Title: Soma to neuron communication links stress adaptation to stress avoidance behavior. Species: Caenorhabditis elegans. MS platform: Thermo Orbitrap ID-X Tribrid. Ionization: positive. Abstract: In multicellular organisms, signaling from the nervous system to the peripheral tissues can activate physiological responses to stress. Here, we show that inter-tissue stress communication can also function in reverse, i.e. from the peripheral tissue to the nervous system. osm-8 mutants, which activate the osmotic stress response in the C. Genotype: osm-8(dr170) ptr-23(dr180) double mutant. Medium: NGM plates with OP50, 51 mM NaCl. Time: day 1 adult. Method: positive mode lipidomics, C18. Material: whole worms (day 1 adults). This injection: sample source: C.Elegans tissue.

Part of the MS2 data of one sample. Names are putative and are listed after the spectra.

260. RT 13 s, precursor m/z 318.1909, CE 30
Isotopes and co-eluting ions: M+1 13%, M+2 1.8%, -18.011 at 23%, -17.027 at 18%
99.044 [100] [C5H7O2+], 97.065 [76] [C6H9O+], 115.075 [57] [C6H11O2+], 101.059 [46] [C5H9O2+], 113.060 [44] [C6H9O2+], 157.086 [40] [C8H13O3+ loss of C7H15NO3], 123.080 [29] [C8H11O+ loss of C7H17NO5], 95.085 [22] [C7H11+], 111.080 [18] [C7H11O+], 137.096 [18] [C9H13O+ loss of C6H15NO5], 109.065 [15] [C7H9O+], 109.101 [13] [C8H13+], 59.049 [11] [C3H7O+], 141.091 [11] [C8H13O2+ loss of C7H15NO4], 169.086 [11] [C9H13O3+ loss of C6H15NO3], 69.070 [11] [C5H9+], 165.091 [10] [C10H13O2+ loss of C5H15NO4], 155.107 [10] [C9H15O2+ loss of C6H13NO4], 111.044 [9] [C6H7O2+], 127.075 [9] [C7H11O2+ loss of C8H17NO4], 99.080 [9] [C6H11O+], 57.033 [8] [C3H5O+], 121.100 [8] [C9H13+ loss of C6H15NO6], 95.049 [8] [C6H7O+], 125.060 [8] [C7H9O2+ loss of C8H19NO4], 55.054 [8] [C4H7+], 125.096 [7] [C8H13O+ loss of C7H15NO5], 83.086 [7] [C6H11+], 225.114 [7], 107.086 [6] [C8H11+], 88.112 [6], 318.191 [6] [C15H28NO6+ (precursor)], 167.107 [6] [C10H15O2+ loss of C5H13NO4], 283.153 [6] [C15H23O5+ loss of H2O + NH3], 183.102 [5] [C10H15O3+ loss of C5H13NO3], 143.071 [5] [C7H11O3+ loss of C8H17NO3]
294. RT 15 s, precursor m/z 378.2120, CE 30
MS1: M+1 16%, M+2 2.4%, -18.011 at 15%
97.065 [100] [C6H9O+], 99.044 [94] [C5H7O2+], 57.033 [58] [C3H5O+], 113.059 [57] [C6H9O2+], 101.059 [43] [C5H9O2+], 123.080 [40] [C8H11O+], 115.075 [36] [C6H11O2+], 71.049 [34] [C4H7O+], 131.070 [33] [C6H11O3+], 141.091 [33] [C8H13O2+], 111.080 [30] [C7H11O+], 59.049 [30] [C3H7O+], 85.065 [30] [C5H9O+], 55.054 [29] [C4H7+], 142.099 [26], 74.096 [25], 88.112 [20], 73.065 [18] [C4H9O+], 95.085 [17] [C7H11+], 87.044 [17] [C4H7O2+], 69.070 [14] [C5H9+], 99.080 [14] [C6H11O+], 59.060 [13], 109.065 [13] [C7H9O+], 55.018 [13] [C3H3O+], 137.096 [12] [C9H13O+], 79.054 [12] [C6H7+], 67.054 [11] [C5H7+], 83.049 [11] [C5H7O+], 109.101 [11] [C8H13+], 85.028 [11] [C4H5O2+], 121.101 [10] [C9H13+], 69.033 [10] [C4H5O+], 139.075 [10] [C8H11O2+], 127.075 [9] [C7H11O2+], 81.070 [9] [C6H9+]
295. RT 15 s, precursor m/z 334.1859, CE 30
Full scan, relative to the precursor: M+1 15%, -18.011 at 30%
97.065 [100] [C6H9O+], 113.060 [59] [C6H9O2+], 115.076 [47] [C6H11O2+], 101.060 [46] [C5H9O2+], 99.044 [43] [C5H7O2+], 69.070 [40] [C5H9+], 131.070 [40] [C6H11O3+], 123.080 [26] [C8H11O+], 111.080 [25] [C7H11O+], 62.057 [21], 169.086 [21] [C9H13O3+ loss of C6H15NO4], 109.065 [21] [C7H9O+], 50.936 [20], 191.985 [17], 92.998 [16]
297. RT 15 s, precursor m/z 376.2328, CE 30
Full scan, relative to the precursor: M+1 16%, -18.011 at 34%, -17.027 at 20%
99.044 [100] [C5H7O2+], 97.065 [91] [C6H9O+], 88.112 [88] [C5H14N+], 113.060 [56] [C6H9O2+], 109.065 [45] [C7H9O+], 370.178 [38], 101.928 [34]
302. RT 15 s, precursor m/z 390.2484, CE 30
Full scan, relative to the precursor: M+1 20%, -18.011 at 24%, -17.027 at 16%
88.112 [100] [C5H14N+], 74.097 [63] [C4H12N+], 169.085 [54] [C9H13O3+], 101.059 [51] [C5H9O2+], 97.065 [46] [C6H9O+], 183.099 [42]
328. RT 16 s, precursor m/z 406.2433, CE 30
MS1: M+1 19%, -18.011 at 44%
88.112 [100], 97.065 [57] [C6H9O+], 99.044 [47] [C5H7O2+], 169.085 [46] [C9H13O3+], 123.080 [36] [C8H11O+], 101.059 [30] [C5H9O2+], 113.059 [30] [C6H9O2+], 102.128 [27], 115.075 [26] [C6H11O2+], 111.080 [22] [C7H11O+], 109.065 [20] [C7H9O+], 95.086 [19] [C7H11+], 59.060 [19], 60.081 [16], 99.080 [15] [C6H11O+], 121.101 [15] [C9H13+], 125.059 [14] [C7H9O2+], 139.075 [13] [C8H11O2+], 157.086 [13] [C8H13O3+], 109.101 [12] [C8H13+], 127.075 [12] [C7H11O2+], 74.096 [10], 59.049 [10] [C3H7O+], 100.112 [10], 137.096 [9] [C9H13O+], 69.070 [9] [C5H9+], 83.049 [9] [C5H7O+], 141.091 [8] [C8H13O2+], 111.044 [8] [C6H7O2+], 107.086 [8] [C8H11+], 131.070 [8] [C6H11O3+], 57.034 [8] [C3H5O+], 153.091 [8] [C9H13O2+], 155.107 [7] [C9H15O2+], 139.112 [7] [C9H15O+], 93.069 [7] [C7H9+]
335. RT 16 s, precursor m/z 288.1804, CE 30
106.086 [100] [C4H12NO2+ loss of C10H14O3], 88.076 [35] [C4H10NO+], 244.985 [17], 79.090 [14], 56.898 [14]
362. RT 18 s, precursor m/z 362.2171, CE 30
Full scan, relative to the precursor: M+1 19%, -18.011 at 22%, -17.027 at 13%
99.044 [100] [C5H7O2+], 97.065 [77] [C6H9O+], 113.059 [58] [C6H9O2+], 101.059 [46] [C5H9O2+], 104.992 [41], 111.080 [30] [C7H11O+], 115.075 [27] [C6H11O2+], 88.112 [24], 123.080 [24] [C8H11O+], 157.085 [21] [C8H13O3+], 55.054 [19] [C4H7+], 69.070 [19] [C5H9+], 131.070 [18] [C6H11O3+], 57.033 [17] [C3H5O+], 95.085 [17] [C7H11+], 71.049 [16] [C4H7O+], 109.065 [16] [C7H9O+], 59.049 [16] [C3H7O+], 74.096 [15], 141.090 [14] [C8H13O2+], 85.065 [13] [C5H9O+], 169.086 [12] [C9H13O3+ loss of C8H19NO4], 73.064 [12] [C4H9O+], 99.080 [11] [C6H11O+], 139.076 [11] [C8H11O2+], 93.070 [10] [C7H9+], 123.117 [10] [C9H15+], 121.102 [10] [C9H13+], 59.060 [10], 67.054 [10] [C5H7+], 60.081 [9], 127.076 [9] [C7H11O2+], 107.085 [9] [C8H11+], 125.096 [9] [C8H13O+], 137.096 [8] [C9H13O+], 109.101 [7] [C8H13+]
393. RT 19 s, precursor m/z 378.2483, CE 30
99.044 [100] [C5H7O2+], 97.065 [94] [C6H9O+], 57.033 [65] [C3H5O+], 113.060 [57] [C6H9O2+], 115.076 [50] [C6H11O2+], 101.060 [45] [C5H9O2+], 71.049 [42] [C4H7O+], 123.081 [38] [C8H11O+], 123.056 [30]
396. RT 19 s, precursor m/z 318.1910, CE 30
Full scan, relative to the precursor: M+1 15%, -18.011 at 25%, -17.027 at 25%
99.044 [100] [C5H7O2+], 97.065 [75] [C6H9O+], 115.075 [50] [C6H11O2+], 101.059 [46] [C5H9O2+], 113.060 [43] [C6H9O2+], 157.086 [42] [C8H13O3+ loss of C7H15NO3], 123.080 [30] [C8H11O+ loss of C7H17NO5], 95.085 [19] [C7H11+], 137.096 [17] [C9H13O+ loss of C6H15NO5], 109.065 [15] [C7H9O+], 111.080 [14] [C7H11O+], 109.101 [13] [C8H13+], 59.049 [13] [C3H7O+], 55.054 [12] [C4H7+], 169.086 [11] [C9H13O3+ loss of C6H15NO3], 69.070 [11] [C5H9+], 95.049 [10] [C6H7O+], 111.044 [9] [C6H7O2+], 99.080 [9] [C6H11O+], 125.060 [9] [C7H9O2+ loss of C8H19NO4], 57.033 [8] [C3H5O+], 155.107 [8] [C9H15O2+ loss of C6H13NO4], 165.091 [8] [C10H13O2+ loss of C5H15NO4], 121.101 [8] [C9H13+ loss of C6H15NO6], 141.091 [7] [C8H13O2+ loss of C7H15NO4], 143.070 [7] [C7H11O3+ loss of C8H17NO3], 167.107 [7], 88.112 [7], 225.112 [7] [C12H17O4+ loss of C3H11NO2], 127.075 [6] [C7H11O2+ loss of C8H17NO4], 74.096 [6], 318.195 [6], 179.107 [6], 85.065 [6] [C5H9O+], 83.085 [6] [C6H11+], 149.096 [6] [C10H13O+ loss of C5H15NO5]
419. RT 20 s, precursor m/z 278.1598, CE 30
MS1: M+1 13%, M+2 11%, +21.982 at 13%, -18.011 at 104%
115.075 [100] [C6H11O2+ loss of C6H13NO4], 97.065 [66] [C6H9O+ loss of C6H15NO5], 155.188 [31], 125.059 [31] [C7H9O2+ loss of C5H15NO4]
430. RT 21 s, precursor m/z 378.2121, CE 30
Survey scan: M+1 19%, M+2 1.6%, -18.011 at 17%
99.044 [100] [C5H7O2+], 97.065 [86] [C6H9O+], 57.033 [62] [C3H5O+], 113.059 [49] [C6H9O2+], 101.059 [44] [C5H9O2+], 123.080 [41] [C8H11O+], 115.075 [38] [C6H11O2+], 55.054 [34] [C4H7+], 111.080 [33] [C7H11O+], 71.049 [33] [C4H7O+], 85.065 [30] [C5H9O+], 131.070 [29] [C6H11O3+], 74.096 [27], 142.099 [26], 59.049 [26] [C3H7O+], 141.091 [26] [C8H13O2+], 95.085 [23] [C7H11+], 73.065 [22] [C4H9O+], 88.112 [21], 87.044 [16] [C4H7O2+], 69.034 [15] [C4H5O+], 83.049 [15] [C5H7O+], 60.081 [14], 125.059 [14] [C7H9O2+], 55.018 [14] [C3H3O+], 137.096 [14] [C9H13O+], 99.080 [13] [C6H11O+], 109.065 [12] [C7H9O+], 59.060 [12], 69.070 [12] [C5H9+], 85.028 [11] [C4H5O2+], 139.075 [11] [C8H11O2+], 95.049 [11] [C6H7O+], 109.101 [10] [C8H13+], 67.054 [9] [C5H7+], 121.101 [9] [C9H13+]
431. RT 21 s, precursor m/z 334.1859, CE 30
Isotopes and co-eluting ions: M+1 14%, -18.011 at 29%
97.064 [100] [C6H9O+], 113.059 [61] [C6H9O2+], 101.060 [60] [C5H9O2+], 131.070 [57] [C6H11O3+], 111.081 [48] [C7H11O+], 115.075 [41] [C6H11O2+], 169.086 [38] [C9H13O3+ loss of C6H15NO4], 123.080 [38] [C8H11O+], 69.070 [37] [C5H9+], 59.049 [32] [C3H7O+], 128.007 [27], 137.096 [26] [C9H13O+ loss of C6H15NO6], 111.043 [23] [C6H7O2+], 55.054 [22] [C4H7+]
436. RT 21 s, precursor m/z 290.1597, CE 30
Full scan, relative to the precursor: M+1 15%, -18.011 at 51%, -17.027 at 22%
169.086 [100] [C9H13O3+ loss of C4H11NO3], 127.075 [32] [C7H11O2+ loss of C6H13NO4], 167.107 [30] [C10H15O2+ loss of C3H9NO4], 227.128 [30] [C12H19O4+ loss of CH5NO2], 101.060 [24] [C5H9O2+ loss of C8H15NO4], 139.113 [17], 99.073 [15]
438. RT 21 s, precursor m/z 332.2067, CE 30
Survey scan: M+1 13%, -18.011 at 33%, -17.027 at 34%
169.086 [100] [C9H13O3+ loss of C7H17NO3], 101.059 [48] [C5H9O2+], 99.045 [42] [C5H7O2+], 208.891 [39], 88.112 [38] [C5H14N+], 303.347 [36], 74.078 [33]
443. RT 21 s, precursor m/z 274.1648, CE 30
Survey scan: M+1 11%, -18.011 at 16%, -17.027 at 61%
239.127 [100] [C13H19O4+ loss of H2O + NH3], 211.133 [74], 113.060 [73] [C6H9O2+ loss of C7H15NO3], 193.122 [71] [C12H17O2+ loss of CH7NO3], 221.117 [58] [C13H17O3+ loss of 2 H2O + NH3], 101.060 [39] [C5H9O2+ loss of C8H15NO3], 111.080 [39] [C7H11O+ loss of C6H13NO4], 257.140 [36], 229.081 [30], 72.944 [30], 93.068 [29]
498. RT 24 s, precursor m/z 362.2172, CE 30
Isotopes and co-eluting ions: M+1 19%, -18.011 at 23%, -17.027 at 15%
99.044 [100] [C5H7O2+], 97.065 [91] [C6H9O+], 113.059 [54] [C6H9O2+], 104.992 [46], 101.060 [45] [C5H9O2+], 123.080 [36] [C8H11O+], 115.075 [30] [C6H11O2+], 111.080 [29] [C7H11O+], 88.112 [27], 157.086 [21] [C8H13O3+], 69.070 [21] [C5H9+], 57.033 [20] [C3H5O+], 131.070 [19] [C6H11O3+], 169.085 [18] [C9H13O3+ loss of C8H19NO4], 59.049 [17] [C3H7O+], 95.085 [17] [C7H11+], 55.054 [16] [C4H7+], 71.049 [16] [C4H7O+], 74.096 [16], 85.065 [14] [C5H9O+], 73.065 [14] [C4H9O+], 141.091 [13] [C8H13O2+], 109.101 [13] [C8H13+], 59.060 [11], 109.065 [10] [C7H9O+], 99.080 [10] [C6H11O+], 125.060 [10] [C7H9O2+], 95.049 [9] [C6H7O+], 125.096 [9] [C8H13O+], 127.075 [9] [C7H11O2+], 83.085 [8] [C6H11+], 121.101 [8] [C9H13+], 60.081 [8], 83.049 [8] [C5H7O+], 123.117 [8] [C9H15+], 85.028 [8] [C4H5O2+]
532. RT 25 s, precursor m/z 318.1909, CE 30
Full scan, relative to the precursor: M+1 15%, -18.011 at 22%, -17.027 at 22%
99.044 [100] [C5H7O2+], 97.065 [87] [C6H9O+], 115.075 [54] [C6H11O2+], 101.059 [49] [C5H9O2+], 157.086 [48] [C8H13O3+ loss of C7H15NO3], 113.059 [46] [C6H9O2+], 123.080 [30] [C8H11O+ loss of C7H17NO5], 95.085 [22] [C7H11+], 111.080 [18] [C7H11O+], 137.096 [18] [C9H13O+ loss of C6H15NO5], 169.085 [14] [C9H13O3+ loss of C6H15NO3], 109.065 [13] [C7H9O+], 69.070 [13] [C5H9+], 109.101 [12] [C8H13+], 111.044 [12] [C6H7O2+], 121.101 [10] [C9H13+ loss of C6H15NO6], 55.054 [10] [C4H7+], 59.049 [10] [C3H7O+], 225.112 [10] [C12H17O4+ loss of C3H11NO2], 165.091 [9] [C10H13O2+ loss of C5H15NO4], 125.059 [9] [C7H9O2+ loss of C8H19NO4], 141.091 [9] [C8H13O2+ loss of C7H15NO4], 127.075 [9] [C7H11O2+ loss of C8H17NO4], 57.033 [8] [C3H5O+], 95.049 [7] [C6H7O+], 155.107 [7] [C9H15O2+ loss of C6H13NO4], 179.107 [7], 99.080 [7] [C6H11O+], 318.193 [7] [C15H28NO6+ (precursor)], 125.096 [7] [C8H13O+ loss of C7H15NO5], 83.086 [7] [C6H11+], 143.070 [7] [C7H11O3+ loss of C8H17NO3], 74.096 [6], 183.102 [6] [C10H15O3+ loss of C5H13NO3], 139.076 [6] [C8H11O2+ loss of C7H17NO4], 107.086 [6] [C8H11+]

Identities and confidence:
260 (318.1909): Composition C15H28NO6+; not identified further.
294 (378.2120): Composition C17H32NO8+; not identified further.
295 (334.1859): Composition C15H28NO7+; not identified further.
297 (376.2328): Best ion formula, uncertain: C18H34NO7+.
302 (390.2484): Best ion formula, uncertain: C19H36NO7+.
328 (406.2433): Best ion formula, uncertain: C19H36NO8+.
335 (288.1804): Composition C14H26NO5+; not identified further.
362 (362.2171): Composition C17H32NO7+; not identified further.
393 (378.2483): Likely formula C18H32O7 ([M+NH4]+, ion C18H36NO7+).
396 (318.1910): Composition C15H28NO6+; not identified further.
419 (278.1598): Composition C12H24NO6+; not identified further.
430 (378.2121): Composition C17H32NO8+; not identified further.
431 (334.1859): Composition C15H28NO7+; not identified further.
436 (290.1597): Likely formula C13H20O6 ([M+NH4]+, ion C13H24NO6+).
438 (332.2067): Composition C16H30NO6+; not identified further. This ion alone may not settle the call.
443 (274.1648): Likely formula C13H20O5 ([M+NH4]+, ion C13H24NO5+).
Candidates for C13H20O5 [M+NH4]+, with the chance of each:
CC1CC(C)(C2OC(=O)C(C)C(O)C2C)OC1=O, p=0.19
CC(=O)C1(C)CC2(O)CC(C)(C(C)=O)OC2(C)O1, p=0.08
not listed, p=0.73
498 (362.2172): Best ion formula, uncertain: C17H32NO7+.
532 (318.1909): Composition C15H28NO6+; not identified further.
